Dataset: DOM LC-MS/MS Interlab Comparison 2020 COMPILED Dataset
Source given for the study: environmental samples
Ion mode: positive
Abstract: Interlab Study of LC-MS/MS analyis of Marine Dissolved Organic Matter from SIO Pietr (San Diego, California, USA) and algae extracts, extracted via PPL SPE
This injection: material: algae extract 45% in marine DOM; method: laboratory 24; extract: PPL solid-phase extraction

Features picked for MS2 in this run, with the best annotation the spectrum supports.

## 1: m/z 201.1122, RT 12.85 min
m=81.0700 h=6 C6H9+
m=95.0856 h=9 C7H11+
m=109.0649 h=41 C7H9O+ loss of C3H8O3
m=123.0805 h=22 C8H11O+ loss of C2H6O3
m=127.0755 h=3
m=137.0236 h=3
m=137.0599 h=31 C8H9O2+ loss of C2H8O2
m=141.0548 h=3
m=141.0911 h=100 C8H13O2+ loss of C2H4O2
m=151.0755 h=14 C9H11O2+ loss of CH6O2
m=169.0861 h=29 C9H13O3+ loss of CH4O
m=173.0966 h=3
m=183.1018 h=15 C10H15O3+ loss of H2O
m=201.1107 h=3 C10H17O4+ precursor
-> Composition C10H17O4+; not identified further.

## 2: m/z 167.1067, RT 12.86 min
m=57.0338 h=13 C3H5O+
m=79.0543 h=14 C6H7+ loss of C4H8O2
m=93.0700 h=26 C7H9+ loss of C3H6O2
m=95.0492 h=11 C6H7O+ loss of C4H8O
m=105.0700 h=17 C8H9+ loss of C2H6O2
m=107.0492 h=15 C7H7O+ loss of C3H8O
m=107.0856 h=72 C8H11+ loss of C2H4O2
m=109.0649 h=10 C7H9O+ loss of C3H6O
m=121.1013 h=40 C9H13+ loss of CH2O2
m=131.0857 h=11 C10H11+ loss of 2 H2O
m=135.0442 h=11
m=139.0755 h=11 C8H11O2+ loss of C2H4
m=149.0963 h=100 C10H13O+ loss of H2O
m=167.1068 h=91 C10H15O2+ precursor
-> Composition C10H15O2+; not identified further. May be an in-source fragment.

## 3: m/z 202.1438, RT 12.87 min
m=57.0338 h=5 C3H5O+
m=93.0701 h=5 C7H9+
m=105.0700 h=4 C8H9+ loss of C2H11NO3
m=107.0857 h=17 C8H11+ loss of C2H9NO3
m=110.0683 h=8
m=121.1013 h=12 C9H13+ loss of CH7NO3
m=124.0840 h=8
m=138.0632 h=16
m=142.0945 h=14
m=149.0963 h=56 C10H13O+ loss of 2 H2O + NH3
m=152.0789 h=11
m=167.1069 h=100 C10H15O2+ loss of H2O + NH3
m=170.0893 h=5
m=185.1175 h=64 C10H17O3+ loss of NH3
-> C10H20NO3+; most likely C10H16O3 as [M+NH4]+. No structure assigned.
Chance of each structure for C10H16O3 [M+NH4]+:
CC(=O)CCCCC1CCC(=O)O1 (in silico) (0.17)
CC(=O)CCC1CC(=O)OC1(C)C (0.03)
6,6-dimethyl-5-(2-oxopropyl)oxan-2-one, CC(=O)CC1CCC(=O)OC1(C)C (0.03)
something else (0.77)

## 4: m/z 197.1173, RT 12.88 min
m=95.0493 h=18 C6H7O+
m=107.0856 h=10 C8H11+ loss of C3H6O3
m=109.0648 h=9 C7H9O+ loss of C4H8O2
m=109.1014 h=11 C8H13+ loss of C3H4O3
m=123.1170 h=13 C9H15+ loss of C2H2O3
m=133.1014 h=10 C10H13+ loss of CH2O2 + H2O
m=135.1169 h=14 C10H15+ loss of CH2O3
m=137.0599 h=11 C8H9O2+ loss of C3H8O
m=137.0963 h=21 C9H13O+ loss of C2H4O2
m=141.0548 h=13 C7H9O3+ loss of C4H8
m=151.1119 h=17 C10H15O+ loss of CH2O2
m=161.0963 h=11 C11H13O+ loss of 2 H2O
m=179.1069 h=100 C11H15O2+ loss of H2O
m=197.1174 h=62 C11H17O3+ precursor
-> Composition C11H17O3+; not identified further.
Chance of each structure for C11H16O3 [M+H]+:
Loliolide, CC1(C)CC(O)CC2(C)OC(=O)C=C12 (0.18)
something else (0.82)

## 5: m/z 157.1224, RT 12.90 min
m=55.0546 h=22 C4H7+
m=69.0700 h=91 C5H9+ loss of C4H8O2
m=81.0700 h=41 C6H9+ loss of C3H8O2
m=93.0700 h=35 C7H9+ loss of C2H8O2
m=95.0856 h=62 C7H11+ loss of C2H6O2
m=97.0649 h=71 C6H9O+ loss of C3H8O
m=97.1013 h=50 C7H13+ loss of C2H4O2
m=111.0805 h=39 C7H11O+ loss of C2H6O
m=111.1169 h=29 C8H15+ loss of CH2O2
m=121.1013 h=44 C9H13+ loss of 2 H2O
m=125.0599 h=95
m=139.0755 h=43
m=139.1119 h=100 C9H15O+ loss of H2O
m=157.1224 h=22 C9H17O2+ precursor
-> C9H17O2+; most likely C9H16O2 as [M+H]+. No structure assigned.

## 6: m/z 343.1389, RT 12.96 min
m=191.1069 h=42 C12H15O2+
m=205.0863 h=71 C12H13O3+
m=219.1020 h=79 C13H15O3+
m=233.0813 h=58 C13H13O4+
m=237.1124 h=44 C13H17O4+
m=247.0969 h=76 C14H15O4+ loss of C2H8O4
m=251.0914 h=53 C13H15O5+ loss of C3H8O3
m=265.1076 h=100 C14H17O5+ loss of C2H6O3
m=275.0919 h=38 C15H15O5+ loss of CH8O3
m=279.1228 h=60 C15H19O5+ loss of CH2O2 + H2O
m=293.1020 h=75 C15H17O6+ loss of CH6O2
m=307.1177 h=42 C16H19O6+ loss of 2 H2O
m=311.1122 h=53 C15H19O7+ loss of CH4O
m=325.1200 h=71
-> C16H23O8+; most likely C16H22O8 as [M+H]+. No structure assigned.

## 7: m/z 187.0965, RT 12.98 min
m=81.0700 h=52 C6H9+
m=85.0649 h=18 C5H9O+
m=91.0543 h=18 C7H7+ loss of C2H8O4
m=95.0493 h=13 C6H7O+ loss of C3H8O3
m=99.0805 h=23 C6H11O+ loss of C3H4O3
m=109.0649 h=97 C7H9O+ loss of C2H6O3
m=109.1013 h=22 C8H13+ loss of CH2O4
m=113.0598 h=45 C6H9O2+ loss of C3H6O2
m=127.0755 h=55 C7H11O2+ loss of C2H4O2
m=137.0599 h=79 C8H9O2+ loss of CH6O2
m=141.0911 h=62 C8H13O2+ loss of CH2O2
m=155.0704 h=100 C8H11O3+ loss of CH4O
m=169.0861 h=62 C9H13O3+ loss of H2O
m=187.0968 h=13 C9H15O4+ precursor
-> C9H15O4+; most likely C9H14O4 as [M+H]+. No structure assigned.

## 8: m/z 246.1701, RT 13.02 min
m=109.0649 h=63 C7H9O+
m=115.0391 h=45 C5H7O3+
m=126.0914 h=33
m=127.0754 h=35 C7H11O2+
m=144.1020 h=39
m=154.0864 h=55
m=169.0860 h=100 C9H13O3+ loss of C3H11NO
m=186.1126 h=89 C9H16NO3+ loss of C3H8O
m=193.1225 h=69 C12H17O2+ loss of 2 H2O + NH3
m=204.1232 h=46 C9H18NO4+ loss of C3H6
m=211.0966 h=39
m=211.1333 h=34 C12H19O3+ loss of H2O + NH3
m=214.0500 h=37
m=229.1071 h=58
-> Composition C12H24NO4+; not identified further.

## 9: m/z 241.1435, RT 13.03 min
m=107.0492 h=21 C7H7O+
m=113.0597 h=18 C6H9O2+
m=121.0649 h=11 C8H9O+
m=135.0805 h=11 C9H11O+
m=149.0598 h=11
m=163.0755 h=13 C10H11O2+ loss of C3H10O2
m=163.1118 h=11 C11H15O+ loss of C2H6O3
m=167.0704 h=100 C9H11O3+ loss of C4H10O
m=181.0860 h=25 C10H13O3+ loss of C3H8O
m=191.1067 h=12 C12H15O2+ loss of CH6O2
m=195.1017 h=8 C11H15O3+ loss of C2H6O
m=209.0811 h=23
m=223.1330 h=15 C13H19O3+ loss of H2O
m=241.1436 h=7 C13H21O4+ precursor
-> C13H21O4+; most likely C13H20O4 as [M+H]+. No structure assigned.

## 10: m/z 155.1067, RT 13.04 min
m=67.0544 h=29 C5H7+ loss of C4H8O2
m=81.0700 h=21 C6H9+ loss of C3H6O2
m=85.0649 h=6 C5H9O+ loss of C4H6O
m=93.0700 h=7 C7H9+ loss of C2H6O2
m=95.0492 h=14 C6H7O+ loss of C3H8O
m=95.0856 h=60 C7H11+ loss of C2H4O2
m=97.0649 h=18 C6H9O+ loss of C3H6O
m=109.0649 h=11 C7H9O+ loss of C2H6O
m=109.1013 h=100 C8H13+ loss of CH2O2
m=119.0856 h=5 C9H11+ loss of 2 H2O
m=127.0755 h=7 C7H11O2+ loss of C2H4
m=137.0963 h=23 C9H13O+ loss of H2O
m=137.1325 h=5
m=155.1068 h=28 C9H15O2+ precursor
-> C9H15O2+; most likely C9H14O2 as [M+H]+. No structure assigned.
Chance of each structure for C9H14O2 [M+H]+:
5-pent-1-enyloxolan-2-one, CCCC=CC1CCC(=O)O1 (0.18)
something else (0.82)

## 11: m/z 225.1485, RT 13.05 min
m=99.0441 h=100 C5H7O2+
m=107.0856 h=43 C8H11+
m=109.0649 h=39 C7H9O+
m=123.0805 h=44 C8H11O+
m=123.1169 h=28 C9H15+
m=149.0963 h=40 C10H13O+ loss of C3H8O2
m=165.0548 h=28
m=165.0912 h=51 C10H13O2+ loss of C3H8O
m=165.1275 h=41 C11H17O+ loss of C2H4O2
m=167.1068 h=81 C10H15O2+ loss of C3H6O
m=183.1382 h=85 C11H19O2+ loss of C2H2O
m=193.0862 h=27
m=207.1383 h=85 C13H19O2+ loss of H2O
m=225.1487 h=97 C13H21O3+ precursor
-> Composition C13H21O3+; not identified further.

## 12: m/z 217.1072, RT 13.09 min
m=69.0700 h=23 C5H9+
m=107.0492 h=17 C7H7O+
m=111.0442 h=44 C6H7O2+
m=111.1169 h=33 C8H15+
m=125.0599 h=47 C7H9O2+ loss of C3H8O3
m=129.0548 h=19 C6H9O3+ loss of C4H8O2
m=135.0442 h=45 C8H7O2+ loss of C2H10O3
m=143.0705 h=100 C7H11O3+ loss of C3H6O2
m=153.0548 h=50 C8H9O3+ loss of C2H8O2
m=155.0704 h=50 C8H11O3+ loss of C2H6O2
m=157.0861 h=19 C8H13O3+ loss of C2H4O2
m=173.0810 h=60 C8H13O4+ loss of C2H4O
m=185.0810 h=31 C9H13O4+ loss of CH4O
m=217.1071 h=66 C10H17O5+ precursor
-> Ion formula probably C10H17O5+.

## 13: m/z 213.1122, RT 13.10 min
m=93.0700 h=22 C7H9+
m=107.0856 h=100 C8H11+
m=111.0805 h=23 C7H11O+
m=121.0649 h=21 C8H9O+ loss of C3H8O3
m=135.0806 h=38 C9H11O+ loss of C2H6O3
m=139.0756 h=32 C8H11O2+ loss of C3H6O2
m=149.0963 h=21 C10H13O+ loss of CH2O2 + H2O
m=153.0548 h=30 C8H9O3+ loss of C3H8O
m=153.0912 h=68 C9H13O2+ loss of C2H4O2
m=163.0755 h=23 C10H11O2+ loss of CH6O2
m=167.1068 h=51 C10H15O2+ loss of CH2O2
m=181.0861 h=87 C10H13O3+ loss of CH4O
m=195.1018 h=75 C11H15O3+ loss of H2O
m=213.1125 h=38 C11H17O4+ precursor
-> Composition C11H17O4+; not identified further.

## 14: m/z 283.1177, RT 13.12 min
m=149.0962 h=41 C10H13O+
m=163.0756 h=59 C10H11O2+
m=177.0912 h=60 C11H13O2+
m=191.0704 h=59 C11H11O3+ loss of C3H8O3
m=191.1068 h=37 C12H15O2+ loss of C2H4O4
m=205.0862 h=100 C12H13O3+ loss of C2H6O3
m=209.0811 h=39 C11H13O4+ loss of C3H6O2
m=223.0969 h=57 C12H15O4+ loss of C2H4O2
m=233.0812 h=45 C13H13O4+ loss of CH6O2
m=237.1123 h=44 C13H17O4+ loss of CH2O2
m=251.0913 h=76 C13H15O5+ loss of CH4O
m=265.1075 h=65 C14H17O5+ loss of H2O
m=265.1436 h=45
m=283.1176 h=77 C14H19O6+ precursor
-> Composition C14H19O6+; not identified further.

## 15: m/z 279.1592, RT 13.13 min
m=115.0755 h=7 C6H11O2+
m=149.0235 h=100 C8H5O3+
m=159.0806 h=7 C11H11O+
m=173.0964 h=8 C12H13O+
m=177.0913 h=6 C11H13O2+
m=191.1068 h=7 C12H15O2+ loss of C4H8O2
m=201.0912 h=7 C13H13O2+ loss of C3H10O2
m=205.0862 h=8 C12H13O3+ loss of C4H10O
m=219.0659 h=7
m=219.1022 h=13 C13H15O3+ loss of C3H8O
m=233.1176 h=11 C14H17O3+ loss of C2H6O
m=247.0967 h=6
m=261.1119 h=9
m=279.1590 h=8 C16H23O4+ precursor
-> C16H23O4+; most likely C16H22O4 as [M+H]+. No structure assigned. Class: Benzene and substituted derivatives.

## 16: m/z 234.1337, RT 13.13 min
m=97.0649 h=7 C6H9O+
m=111.0442 h=9 C6H7O2+
m=125.0599 h=52 C7H9O2+
m=143.0704 h=4
m=153.0548 h=100 C8H9O3+ loss of C2H11NO2
m=157.0861 h=32 C8H13O3+ loss of C2H7NO2
m=171.0653 h=4
m=185.0810 h=77 C9H13O4+ loss of CH7NO
m=217.1073 h=3
-> C10H20NO5+; most likely C10H16O5 as [M+NH4]+. No structure assigned.
Chance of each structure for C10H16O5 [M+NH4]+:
dimethyl 3-acetylhexanedioate, COC(=O)CCC(CC(=O)OC)C(C)=O (0.07)
dimethyl 4-oxooctanedioate, COC(=O)CCCC(=O)CCC(=O)OC (0.04)
something else (0.89)

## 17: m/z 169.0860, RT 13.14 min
m=81.0700 h=18 C6H9+ loss of C3H4O3
m=85.0649 h=14 C5H9O+ loss of C4H4O2
m=95.0493 h=12 C6H7O+ loss of C3H6O2
m=95.0856 h=11 C7H11+ loss of C2H2O3
m=107.0856 h=34 C8H11+ loss of CH2O3
m=109.0649 h=35 C7H9O+ loss of C2H4O2
m=109.1013 h=13
m=113.0598 h=100 C6H9O2+ loss of C3H4O
m=123.0805 h=17 C8H11O+ loss of CH2O2
m=123.1169 h=18
m=137.0599 h=42 C8H9O2+ loss of CH4O
m=141.0911 h=19 C8H13O2+ loss of CO
m=151.1119 h=27
m=169.0861 h=25 C9H13O3+ precursor
-> Composition C9H13O3+; not identified further.

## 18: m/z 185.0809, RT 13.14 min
m=97.0650 h=32 C6H9O+ loss of C3H4O3
m=111.0442 h=24 C6H7O2+ loss of C3H6O2
m=125.0599 h=100 C7H9O2+ loss of C2H4O2
m=143.0705 h=6 C7H11O3+ loss of C2H2O
m=153.0549 h=37 C8H9O3+ loss of CH4O
m=157.0862 h=9 C8H13O3+ loss of CO
-> Composition C9H13O4+; not identified further. Possibly an in-source product of 12.

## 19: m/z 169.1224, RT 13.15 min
m=81.0700 h=15 C6H9+ loss of C4H8O2
m=85.0649 h=13 C5H9O+ loss of C5H8O
m=95.0492 h=11 C6H7O+ loss of C4H10O
m=95.0856 h=9 C7H11+ loss of C3H6O2
m=107.0856 h=25 C8H11+ loss of C2H6O2
m=109.0649 h=26 C7H9O+ loss of C3H8O
m=109.1013 h=10 C8H13+ loss of C2H4O2
m=113.0598 h=100 C6H9O2+ loss of C4H8
m=123.0806 h=16 C8H11O+ loss of C2H6O
m=123.1169 h=14 C9H15+ loss of CH2O2
m=137.0599 h=29
m=141.0912 h=16 C8H13O2+ loss of C2H4
m=151.1119 h=22 C10H15O+ loss of H2O
m=169.1224 h=31 C10H17O2+ precursor
-> C10H17O2+; most likely C10H16O2 as [M+H]+. No structure assigned.

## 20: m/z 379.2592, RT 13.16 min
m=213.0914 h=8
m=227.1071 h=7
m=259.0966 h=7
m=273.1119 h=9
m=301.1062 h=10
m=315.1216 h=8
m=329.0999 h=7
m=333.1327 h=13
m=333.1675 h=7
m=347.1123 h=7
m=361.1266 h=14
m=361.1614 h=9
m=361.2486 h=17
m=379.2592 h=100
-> No confident match or formula.
